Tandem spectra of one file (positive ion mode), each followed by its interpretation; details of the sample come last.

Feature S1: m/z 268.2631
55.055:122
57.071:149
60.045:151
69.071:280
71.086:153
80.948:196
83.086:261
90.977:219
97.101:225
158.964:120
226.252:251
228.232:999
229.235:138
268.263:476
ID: Ion formula C17H34NO+; adduct and structure open. Retention 355 s.
Peak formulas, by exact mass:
55.055 C4H7+
57.071 C4H9+
60.045 C2H6NO+
69.071 C5H9+
71.086 C5H11+
83.086 C6H11+
97.101 C7H13+
226.252 C15H32N+
228.232 C14H30NO+
268.263 precursor

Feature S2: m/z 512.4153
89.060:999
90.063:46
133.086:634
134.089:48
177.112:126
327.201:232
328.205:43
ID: C26H58NO8+; most likely C26H54O8 as [M+NH4]+. No structure assigned. Class: Organooxygen compounds. Retention 355 s.
Peak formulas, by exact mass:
89.060 C4H9O2+
133.086 C6H13O3+
177.112 C8H17O4+
327.201 C14H31O8+
Chance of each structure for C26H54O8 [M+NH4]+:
Dodecylheptaglycol, CCCCCCCCCCCCOCCOCCOCCOCCOCCOCCOCCO 30%
CCCCCCCCCCC(C)OCCOCCOCCOCCOCCOCCOCCO (in silico) 5%
other 65%

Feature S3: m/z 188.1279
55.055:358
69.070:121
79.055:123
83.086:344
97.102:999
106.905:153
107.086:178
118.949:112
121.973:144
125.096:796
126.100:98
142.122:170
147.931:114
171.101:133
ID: Level 3: related to the [M+H]+ ion of Azelaic acid, O=C(O)CCCCCCCC(=O)O, with +HN -O (-0.9840 Da). That gives C9H17NO3 ([M+H]+). Most simply O replaced by NH (such as acid to amide), position undetermined. Treat the relationship as a lead only. Retention 361 s.
Peak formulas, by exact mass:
55.055 C4H7+
69.070 C5H9+
79.055 C6H7+
83.086 C6H11+
97.102 C7H13+
107.086 C8H11+
125.096 C8H13O+
142.122 C8H16NO+
171.101 C9H15O3+

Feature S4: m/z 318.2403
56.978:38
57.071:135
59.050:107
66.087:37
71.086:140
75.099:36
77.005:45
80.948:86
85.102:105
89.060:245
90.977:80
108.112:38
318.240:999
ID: Ion formula C18H33NNaO2+; adduct and structure open. Another ion of the same compound would help confirm this. Retention 366 s.
Peak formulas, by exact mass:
57.071 C4H9+
59.050 C3H7O+
71.086 C5H11+
85.102 C6H13+
318.240 precursor

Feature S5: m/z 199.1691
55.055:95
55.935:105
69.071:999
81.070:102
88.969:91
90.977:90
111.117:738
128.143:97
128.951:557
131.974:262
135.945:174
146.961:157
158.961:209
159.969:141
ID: C12H23O2+; most likely C12H22O2 as [M+H]+. No structure assigned. Retention 367 s.
Peak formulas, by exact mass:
55.055 C4H7+
69.071 C5H9+
81.070 C6H9+
111.117 C8H15+

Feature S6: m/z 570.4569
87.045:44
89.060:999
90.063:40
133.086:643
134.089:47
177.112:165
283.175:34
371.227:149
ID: C29H64NO9+; most likely C29H60O9 as [M+NH4]+. No structure assigned. Retention 372 s.
Peak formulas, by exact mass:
87.045 C4H7O2+
89.060 C4H9O2+
133.086 C6H13O3+
177.112 C8H17O4+
371.227 C16H35O9+
Chance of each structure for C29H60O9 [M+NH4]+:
CCCCCCCCCCCC(C)OCCOCCOCCOCCOCCOCCOCCOCCO 26%
CCCCCCCCCCCCCOCCOCCOCCOCCOCCOCCOCCOCCO 14%
CCCCCCCCCCC(CC)OCCOCCOCCOCCOCCOCCOCCOCCO (in silico) 4%
CCCCCCC(CCCCCC)OCCOCCOCCOCCOCCOCCOCCOCCO (in silico) 3%
other 53%

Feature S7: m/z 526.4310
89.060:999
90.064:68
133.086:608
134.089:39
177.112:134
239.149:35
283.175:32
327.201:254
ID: C27H60NO8+; most likely C27H56O8 as [M+NH4]+. No structure assigned. Class: Organooxygen compounds. Retention 373 s.
Peak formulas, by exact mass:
327.201 C14H31O8+
Chance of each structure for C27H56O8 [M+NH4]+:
CCCCCCCCCCCCCOCCOCCOCCOCCOCCOCCOCCO 19%
CCCCCCCCCCCC(C)OCCOCCOCCOCCOCCOCCOCCO (in silico) 10%
other 71%

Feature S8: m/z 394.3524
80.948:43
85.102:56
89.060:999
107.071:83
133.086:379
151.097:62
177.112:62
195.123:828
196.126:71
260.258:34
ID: C21H48NO5+; most likely C21H44O5 as [M+NH4]+. No structure assigned. Class: Organooxygen compounds. Retention 377 s.
Peak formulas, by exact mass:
85.102 C6H13+
107.071 C4H11O3+
151.097 C6H15O4+
195.123 C8H19O5+
Chance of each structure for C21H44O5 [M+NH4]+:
2-[2-[2-(2-tridecoxyethoxy)ethoxy]ethoxy]ethanol, CCCCCCCCCCCCCOCCOCCOCCOCCO 13%
2-[2-[2-(2-tridecan-7-yloxyethoxy)ethoxy]ethoxy]ethanol, CCCCCCC(CCCCCC)OCCOCCOCCOCCO 6%
CCCCCCCCCCCC(C)OCCOCCOCCOCCO (in silico) 4%
other 77%

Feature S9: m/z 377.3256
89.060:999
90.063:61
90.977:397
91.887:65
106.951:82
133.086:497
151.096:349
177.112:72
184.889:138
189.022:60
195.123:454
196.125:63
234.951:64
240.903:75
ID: C21H45O5+; most likely C21H44O5 as [M+H]+. No structure assigned. Class: Organooxygen compounds. Retention 379 s.
Peak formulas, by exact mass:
151.096 C6H15O4+
195.123 C8H19O5+
Chance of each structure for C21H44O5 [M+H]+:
2-[2-[2-(2-tridecoxyethoxy)ethoxy]ethoxy]ethanol, CCCCCCCCCCCCCOCCOCCOCCOCCO 46%
2-[2-[2-[2-(11-methyldodecoxy)ethoxy]ethoxy]ethoxy]ethanol, CC(C)CCCCCCCCCCOCCOCCOCCOCCO 3%
other 51%

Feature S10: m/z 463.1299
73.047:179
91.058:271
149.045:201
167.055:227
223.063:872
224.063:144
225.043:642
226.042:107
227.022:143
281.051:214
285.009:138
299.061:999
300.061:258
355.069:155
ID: Level 2: C23H25F3N2O5S | [M+H-2H2O]+ | CC1CN(c2ccc(OC(F)(F)F)cc2)CC(C)N1S(=O)(=O)c1cccc2c1CC(C(=O)O)C2. Retention 383 s.
Peak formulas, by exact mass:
91.058 C4H11S+
281.051 C16H11NO2S+•
299.061 C16H13NO3S+•
355.069 C19H10F3N2O2+

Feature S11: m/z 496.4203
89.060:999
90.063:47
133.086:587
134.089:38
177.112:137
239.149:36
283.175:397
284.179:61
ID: C26H58NO7+; most likely C26H54O7 as [M+NH4]+. No structure assigned. Class: Organooxygen compounds. Retention 394 s.
Peak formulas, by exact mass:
283.175 C12H27O7+
Chance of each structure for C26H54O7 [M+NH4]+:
3,6,9,12,15,18-Hexaoxadotriacontan-1-ol, CCCCCCCCCCCCCCOCCOCCOCCOCCOCCOCCO 30%
CCCCCCCCCCCCC(C)OCCOCCOCCOCCOCCOCCO (in silico) 7%
other 63%

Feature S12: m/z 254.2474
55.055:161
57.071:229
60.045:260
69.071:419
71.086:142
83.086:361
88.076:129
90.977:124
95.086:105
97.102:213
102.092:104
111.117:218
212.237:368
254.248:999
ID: Ion formula C16H32NO+; adduct and structure open. Retention 397 s.
Peak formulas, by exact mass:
55.055 C4H7+
57.071 C4H9+
60.045 C2H6NO+
69.071 C5H9+
71.086 C5H11+
83.086 C6H11+
88.076 C4H10NO+
95.086 C7H11+
97.102 C7H13+
102.092 C5H12NO+
111.117 C8H15+
212.237 C14H30N+
254.248 precursor
Chance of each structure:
N-[(Z)-tetradec-9-enyl]acetamide, CCCCC=CCCCCCCCCNC(C)=O as [M+H]+ 12%
N-(3-hydroxytetradecan-2-yl)acetamide, CCCCCCCCCCCC(O)C(C)NC(C)=O as [M+H-H2O]+ 7%
other 81%

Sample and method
Mass spectrometer: Q Exactive
Study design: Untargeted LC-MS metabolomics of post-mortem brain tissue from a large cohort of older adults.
Run type: blank
Title: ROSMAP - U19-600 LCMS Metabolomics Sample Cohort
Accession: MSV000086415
